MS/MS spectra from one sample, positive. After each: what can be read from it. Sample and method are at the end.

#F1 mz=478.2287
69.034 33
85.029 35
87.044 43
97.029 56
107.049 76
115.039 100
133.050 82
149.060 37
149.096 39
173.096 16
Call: C21H32O11, [M+NH4]+, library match (level 2). SMILES CC(CCc1ccc(O)cc1)OC1OC(COC2OCC(O)(CO)C2O)C(O)C(O)C1O Regioisomers cannot be ruled out by MS2. Class: Lipids and lipid-like molecules > Fatty Acyls. RT 151 s.
Peak assignments: 69.034: C4H5O+ | 85.029: C4H5O2+ | 87.044: C4H7O2+ | 97.029: C5H5O2+ | 107.049: C7H7O+ | 115.039: C5H7O3+ | 133.050: C5H9O4+ | 149.060: C9H9O2+ | 149.096: C10H13O+ | 173.096: C12H13O+

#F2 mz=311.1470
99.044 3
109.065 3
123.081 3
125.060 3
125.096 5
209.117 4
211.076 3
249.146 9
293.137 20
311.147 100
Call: Ion C14H24NaO6+, likely [M+Na]+ of C14H24O6; structure open. Confidence 0.93. RT 153 s.
Peak assignments: 99.044: C5H7O2+ | 109.065: C7H9O+ | 123.081: C8H11O+ | 125.060: C7H9O2+ | 125.096: C8H13O+ | 209.117: C12H17O3+ | 249.146: C13H22NaO3+ | 293.137: C14H22NaO5+ | 311.147: C14H24NaO6+ (precursor)
Candidates for C14H24O6 [M+Na]+, with the chance of each: 3,10-dihydroxy-4,9-dimethyldodec-6-enedioic acid, CC(CC=CCC(C)C(O)CC(=O)O)C(O)CC(=O)O 0.27 | other 0.73

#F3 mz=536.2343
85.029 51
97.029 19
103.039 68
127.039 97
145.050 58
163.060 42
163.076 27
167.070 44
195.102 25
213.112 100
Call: Ion formula C23H38NO13+; adduct and structure open. Confidence 0.93. RT 153 s.
Peak assignments: 85.029: C4H5O2+ | 97.029: C5H5O2+ | 103.039: C4H7O3+ | 127.039: C6H7O3+ | 145.050: C6H9O4+ | 163.060: C6H11O5+ | 163.076: C10H11O2+ | 167.070: C9H11O3+ | 195.102: C11H15O3+ | 213.112: C11H17O4+

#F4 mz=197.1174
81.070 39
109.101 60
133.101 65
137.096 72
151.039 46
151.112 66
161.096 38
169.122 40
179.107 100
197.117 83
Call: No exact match. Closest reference: 5-(6-Methyl-6-hydroxyheptyl)furan-2(5H)-one, CC(C)(O)CCCCCC1C=CC(=O)O1 ([M+H-H2O]+ 195.1380), shifted by +1.9793 (+O -CH2). That gives C11H17O3+. Treat the relationship as a lead only. RT 158 s.
Peak assignments: 81.070: C6H9+ | 109.101: C8H13+ | 133.101: C10H13+ | 137.096: C9H13O+ | 151.112: C10H15O+ | 161.096: C11H13O+ | 179.107: C11H15O2+ | 197.117: C11H17O3+ (precursor)

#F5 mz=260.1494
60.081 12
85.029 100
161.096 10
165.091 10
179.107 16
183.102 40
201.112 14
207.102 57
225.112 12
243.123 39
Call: [M+H]+ of CAR 5:1;O, C12H21NO5 (rule-based lipid annotation). RT 162 s.
Peak assignments: 60.081: C3H10N+ | 85.029: C4H5O2+ | 161.096: C11H13O+ | 165.091: C10H13O2+ | 179.107: C11H15O2+ | 183.102: C10H15O3+ | 201.112: C10H17O4+ | 207.102: C12H15O3+ | 225.112: C12H17O4+ | 243.123: C12H19O5+

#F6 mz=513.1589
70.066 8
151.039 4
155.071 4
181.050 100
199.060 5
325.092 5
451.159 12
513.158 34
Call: No confident match or formula. RT 163 s.

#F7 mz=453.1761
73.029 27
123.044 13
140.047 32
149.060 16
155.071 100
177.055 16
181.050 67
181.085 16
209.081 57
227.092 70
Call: Possibly a dimer, [2M+H]+, monomer C11H14O5 (ion C22H29O10+). RT 164 s.
Peak assignments: 73.029: C3H5O2+ | 123.044: C7H7O2+ | 140.047: C7H8O3+• | 149.060: C9H9O2+ | 155.071: C8H11O3+ | 177.055: C10H9O3+ | 181.050: C9H9O4+ | 181.085: C10H13O3+ | 209.081: C11H13O4+ | 227.092: C11H15O5+

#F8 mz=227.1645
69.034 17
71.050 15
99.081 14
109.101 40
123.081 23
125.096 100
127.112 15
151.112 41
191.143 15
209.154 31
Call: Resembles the [M+H-H2O]+ spectrum of 10-Hydroxydecanoic acid (O=C(O)CCCCCCCCCO, m/z 171.1380); the precursor differs by +C3H4O. That gives C13H23O3+. The scaffold is a hypothesis. RT 170 s.
Peak assignments: 69.034: C4H5O+ | 71.050: C4H7O+ | 99.081: C6H11O+ | 109.101: C8H13+ | 123.081: C8H11O+ | 125.096: C8H13O+ | 127.112: C8H15O+ | 151.112: C10H15O+ | 191.143: C13H19O+ | 209.154: C13H21O2+

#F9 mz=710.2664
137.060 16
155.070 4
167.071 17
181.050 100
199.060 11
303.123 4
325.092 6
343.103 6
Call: Ion C33H44NO16+, likely [M+NH4]+ of C33H40O16; structure open. Class: Tannins. Confidence 0.99. RT 170 s.
Peak assignments: 137.060: C8H9O2+ | 167.071: C9H11O3+ | 181.050: C9H9O4+ | 199.060: C9H11O5+ | 325.092: C15H17O8+ | 343.103: C15H19O9+

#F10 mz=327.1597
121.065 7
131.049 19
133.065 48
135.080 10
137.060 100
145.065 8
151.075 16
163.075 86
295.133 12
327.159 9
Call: Ion formula C20H23O4+; adduct and structure open. Confidence 1.00. RT 172 s.
Peak assignments: 121.065: C8H9O+ | 131.049: C9H7O+ | 133.065: C9H9O+ | 135.080: C9H11O+ | 137.060: C8H9O2+ | 145.065: C10H9O+ | 151.075: C9H11O2+ | 163.075: C10H11O2+ | 295.133: C19H19O3+ | 327.159: C20H23O4+ (precursor)
Candidates, with the chance of each: Secoisolariciresinol, COc1cc(CC(CO)C(CO)Cc2ccc(O)c(OC)c2)ccc1O as [M+H-2H2O]+ 0.30 | COc1ccc2c(c1)CC(C1COc3ccc(OC)cc3C1)CO2 as [M+H]+ 0.03 | other 0.67

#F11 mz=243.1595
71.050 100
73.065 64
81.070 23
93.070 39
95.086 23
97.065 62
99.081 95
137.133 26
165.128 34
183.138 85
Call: Ion C13H23O4+, likely [M+H]+ of C13H22O4; structure open. Confidence 0.91. RT 180 s.
Peak assignments: 71.050: C4H7O+ | 73.065: C4H9O+ | 81.070: C6H9+ | 93.070: C7H9+ | 95.086: C7H11+ | 97.065: C6H9O+ | 99.081: C6H11O+ | 137.133: C10H17+ | 165.128: C11H17O+ | 183.138: C11H19O2+

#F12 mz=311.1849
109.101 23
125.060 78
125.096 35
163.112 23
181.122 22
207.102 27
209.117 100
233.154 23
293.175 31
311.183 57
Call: Not annotated. RT 183 s.

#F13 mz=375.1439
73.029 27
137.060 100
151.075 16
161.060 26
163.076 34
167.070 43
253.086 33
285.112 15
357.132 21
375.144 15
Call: Ion formula C20H23O7+; adduct and structure open. Confidence 1.00. RT 185 s.
Peak assignments: 73.029: C3H5O2+ | 137.060: C8H9O2+ | 151.075: C9H11O2+ | 161.060: C10H9O2+ | 163.076: C10H11O2+ | 167.070: C9H11O3+ | 253.086: C16H13O3+ | 285.112: C17H17O4+ | 357.132: C20H21O6+ | 375.144: C20H23O7+ (precursor)

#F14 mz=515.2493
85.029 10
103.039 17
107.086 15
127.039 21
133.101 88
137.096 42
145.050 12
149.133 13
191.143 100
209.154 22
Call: Ion formula C25H39O11+; adduct and structure open. Class: Saccharolipids. Confidence 1.00. RT 190 s.
Peak assignments: 85.029: C4H5O2+ | 103.039: C4H7O3+ | 107.086: C8H11+ | 127.039: C6H7O3+ | 133.101: C10H13+ | 137.096: C9H13O+ | 145.050: C6H9O4+ | 149.133: C11H17+ | 191.143: C13H19O+ | 209.154: C13H21O2+

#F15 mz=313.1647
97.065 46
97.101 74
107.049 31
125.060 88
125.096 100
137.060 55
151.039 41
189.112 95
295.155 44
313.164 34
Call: Ion formula C16H25O6+; adduct and structure open. Confidence 0.98. RT 205 s.
Peak assignments: 97.065: C6H9O+ | 97.101: C7H13+ | 107.049: C7H7O+ | 125.060: C7H9O2+ | 125.096: C8H13O+ | 137.060: C8H9O2+ | 151.039: C8H7O3+ | 189.112: C9H17O4+ | 295.155: C16H23O5+ | 313.164: C16H25O6+ (precursor)

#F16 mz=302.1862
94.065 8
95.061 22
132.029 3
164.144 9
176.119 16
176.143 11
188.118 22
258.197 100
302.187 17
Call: Formula only (level 4): C17H23N3O2, [M+H]+. RT 205 s.
Peak assignments: 94.065: C6H8N+ | 95.061: C5H7N2+ | 164.144: C11H18N+ | 176.119: C10H14N3+ | 176.143: C12H18N+ | 188.118: C11H14N3+ | 258.197: C16H24N3+ | 302.187: C17H24N3O2+ (precursor)

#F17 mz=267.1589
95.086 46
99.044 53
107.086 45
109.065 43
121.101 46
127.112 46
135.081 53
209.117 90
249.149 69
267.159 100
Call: Ion formula C15H23O4+; adduct and structure open. Confidence 1.00. RT 207 s.
Peak assignments: 95.086: C7H11+ | 99.044: C5H7O2+ | 107.086: C8H11+ | 109.065: C7H9O+ | 121.101: C9H13+ | 127.112: C8H15O+ | 135.081: C9H11O+ | 209.117: C12H17O3+ | 249.149: C15H21O3+ | 267.159: C15H23O4+ (precursor)

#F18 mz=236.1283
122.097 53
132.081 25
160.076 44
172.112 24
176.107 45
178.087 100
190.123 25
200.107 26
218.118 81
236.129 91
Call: Ion C13H18NO3+, likely [M+H]+ of C13H17NO3; structure open. Confidence 0.86. RT 208 s.
Peak assignments: 122.097: C8H12N+ | 132.081: C9H10N+ | 160.076: C10H10NO+ | 172.112: C12H14N+ | 176.107: C11H14NO+ | 178.087: C10H12NO2+ | 190.123: C12H16NO+ | 200.107: C13H14NO+ | 218.118: C13H16NO2+ | 236.129: C13H18NO3+ (precursor)

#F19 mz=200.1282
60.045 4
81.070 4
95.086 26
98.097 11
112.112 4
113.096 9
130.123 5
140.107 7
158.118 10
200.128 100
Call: Ion formula C10H18NO3+; adduct and structure open. Confidence 0.95. RT 216 s.
Peak assignments: 60.045: C2H6NO+ | 81.070: C6H9+ | 95.086: C7H11+ | 98.097: C6H12N+ | 112.112: C7H14N+ | 113.096: C7H13O+ | 130.123: C7H16NO+ | 140.107: C8H14NO+ | 158.118: C8H16NO2+ | 200.128: C10H18NO3+ (precursor)

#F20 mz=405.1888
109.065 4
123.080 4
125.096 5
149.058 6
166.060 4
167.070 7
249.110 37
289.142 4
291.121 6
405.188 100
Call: Ion C20H30NaO7+, likely [M+Na]+ of C20H30O7; structure open. Confidence 0.90. RT 219 s.
Peak assignments: 109.065: C7H9O+ | 123.080: C8H11O+ | 125.096: C8H13O+ | 149.058: C7H10NaO2+ | 167.070: C9H11O3+ | 249.110: C12H18NaO4+ | 289.142: C15H22NaO4+ | 291.121: C14H20NaO5+ | 405.188: C20H30NaO7+ (precursor)
Candidates for C20H30O7 [M+Na]+, with the chance of each: Botcinin I, CCCCC(=O)C=CC(=O)OC1C(C)OC2(C)C(O)C(C)C(=O)OC2C1C 0.24 | other 0.76

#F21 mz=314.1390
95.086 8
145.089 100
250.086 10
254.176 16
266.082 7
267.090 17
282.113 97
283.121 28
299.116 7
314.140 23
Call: Ion formula C18H20NO4+; adduct and structure open. Confidence 0.99. RT 221 s.
Peak assignments: 95.086: C7H11+ | 145.089: C10H11N+• | 250.086: C16H12NO2+ | 266.082: C16H12NO3+ | 267.090: C16H13NO3+• | 282.113: C17H16NO3+ | 283.121: C17H17NO3+• | 314.140: C18H20NO4+ (precursor)

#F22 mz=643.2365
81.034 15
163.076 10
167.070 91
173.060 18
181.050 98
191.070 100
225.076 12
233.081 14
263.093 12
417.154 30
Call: Ion C33H39O13+, likely [M+H]+ of C33H38O13; structure open. Class: Furanoid lignans. Confidence 0.88. RT 223 s.
Peak assignments: 81.034: C5H5O+ | 163.076: C10H11O2+ | 167.070: C9H11O3+ | 173.060: C11H9O2+ | 181.050: C9H9O4+ | 191.070: C11H11O3+ | 225.076: C11H13O5+ | 233.081: C13H13O4+ | 263.093: C14H15O5+ | 417.154: C22H25O8+

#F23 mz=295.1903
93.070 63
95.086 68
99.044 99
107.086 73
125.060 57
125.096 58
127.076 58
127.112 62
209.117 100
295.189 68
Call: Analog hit: FA 18:3;O2 | [M+H-H2O]+ | delta +1.9793 | +O -CH2. That gives C17H27O4+. The scaffold is a hypothesis. RT 225 s.
Peak assignments: 93.070: C7H9+ | 95.086: C7H11+ | 99.044: C5H7O2+ | 107.086: C8H11+ | 125.060: C7H9O2+ | 125.096: C8H13O+ | 127.076: C7H11O2+ | 295.189: C17H27O4+ (precursor)

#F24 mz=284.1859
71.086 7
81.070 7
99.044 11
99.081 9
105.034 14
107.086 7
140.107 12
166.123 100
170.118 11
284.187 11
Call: Ion formula C15H26NO4+; adduct and structure open. Confidence 0.99. RT 225 s.
Peak assignments: 71.086: C5H11+ | 81.070: C6H9+ | 99.044: C5H7O2+ | 99.081: C6H11O+ | 105.034: C7H5O+ | 107.086: C8H11+ | 140.107: C8H14NO+ | 166.123: C10H16NO+ | 170.118: C9H16NO2+ | 284.187: C15H26NO4+ (precursor)

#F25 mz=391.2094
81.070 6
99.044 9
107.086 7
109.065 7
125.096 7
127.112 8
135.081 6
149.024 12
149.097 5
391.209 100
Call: Ion C20H32NaO6+, likely [M+Na]+ of C20H32O6; structure open. Confidence 0.97. RT 230 s.
Peak assignments: 81.070: C6H9+ | 99.044: C5H7O2+ | 107.086: C8H11+ | 109.065: C7H9O+ | 125.096: C8H13O+ | 127.112: C8H15O+ | 135.081: C9H11O+ | 149.024: C8H5O3+ | 149.097: C10H13O+ | 391.209: C20H32NaO6+ (precursor)

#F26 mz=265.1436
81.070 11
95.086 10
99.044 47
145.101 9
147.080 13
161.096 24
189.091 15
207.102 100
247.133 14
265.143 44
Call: Level 3: related to the [M+H-2H2O]+ ion of Dihydroartemisinin, CC1CCC2C(C)C(O)OC3OC4(C)CCC1C32OO4, with +O (+15.9949 Da). That gives C15H21O4+. The formula is firmer than the structure. RT 235 s.
Peak assignments: 81.070: C6H9+ | 95.086: C7H11+ | 99.044: C5H7O2+ | 145.101: C11H13+ | 147.080: C10H11O+ | 161.096: C11H13O+ | 189.091: C12H13O2+ | 207.102: C12H15O3+ | 247.133: C15H19O3+ | 265.143: C15H21O4+ (precursor)

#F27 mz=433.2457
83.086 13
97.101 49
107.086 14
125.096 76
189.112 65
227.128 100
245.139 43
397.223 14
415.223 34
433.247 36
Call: Best ion formula, uncertain: C21H37O9+. RT 239 s.
Peak assignments: 83.086: C6H11+ | 97.101: C7H13+ | 107.086: C8H11+ | 125.096: C8H13O+ | 189.112: C9H17O4+ | 227.128: C12H19O4+ | 245.139: C12H21O5+ | 397.223: C21H33O7+ | 433.247: C21H37O9+ (precursor)

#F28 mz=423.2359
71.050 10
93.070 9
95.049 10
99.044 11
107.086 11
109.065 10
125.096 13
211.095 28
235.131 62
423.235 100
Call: Ion C21H36NaO7+, likely [M+Na]+ of C21H36O7; structure open. Confidence 0.90. RT 242 s.
Peak assignments: 71.050: C4H7O+ | 93.070: C7H9+ | 95.049: C6H7O+ | 99.044: C5H7O2+ | 107.086: C8H11+ | 109.065: C7H9O+ | 125.096: C8H13O+ | 211.095: C9H16NaO4+ | 235.131: C12H20NaO3+ | 423.235: C21H36NaO7+ (precursor)

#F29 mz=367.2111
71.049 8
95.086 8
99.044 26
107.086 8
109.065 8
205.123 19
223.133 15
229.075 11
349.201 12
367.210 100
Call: Formula only (level 4): ion C20H31O6+; adduct uncertain. RT 243 s.
Peak assignments: 71.049: C4H7O+ | 95.086: C7H11+ | 99.044: C5H7O2+ | 107.086: C8H11+ | 109.065: C7H9O+ | 205.123: C13H17O2+ | 223.133: C13H19O3+ | 349.201: C20H29O5+ | 367.210: C20H31O6+ (precursor)

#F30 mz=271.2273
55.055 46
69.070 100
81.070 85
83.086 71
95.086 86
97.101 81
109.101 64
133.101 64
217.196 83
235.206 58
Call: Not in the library, but it fragments like 16-hydroxypalmitic acid (O=C(O)CCCCCCCCCCCCCCCO) offset by -2.0157 = -H2. Ion C16H31O3+, neutral C16H30O3. The formula is firmer than the structure. RT 244 s.
Peak assignments: 55.055: C4H7+ | 69.070: C5H9+ | 81.070: C6H9+ | 83.086: C6H11+ | 95.086: C7H11+ | 97.101: C7H13+ | 109.101: C8H13+ | 133.101: C10H13+ | 217.196: C16H25+ | 235.206: C16H27O+

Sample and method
Species: Homo sapiens
Mass spectrometer: Q Exactive
Material: saliva swab
Method: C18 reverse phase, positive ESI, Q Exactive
Time: day 25
Extract: methanol-water (4:1)
Treatment: bacteriophage therapy with antibiotics
Clinical group: Staphylococcus aureus device infection
Project: Bacteriophage
Keywords: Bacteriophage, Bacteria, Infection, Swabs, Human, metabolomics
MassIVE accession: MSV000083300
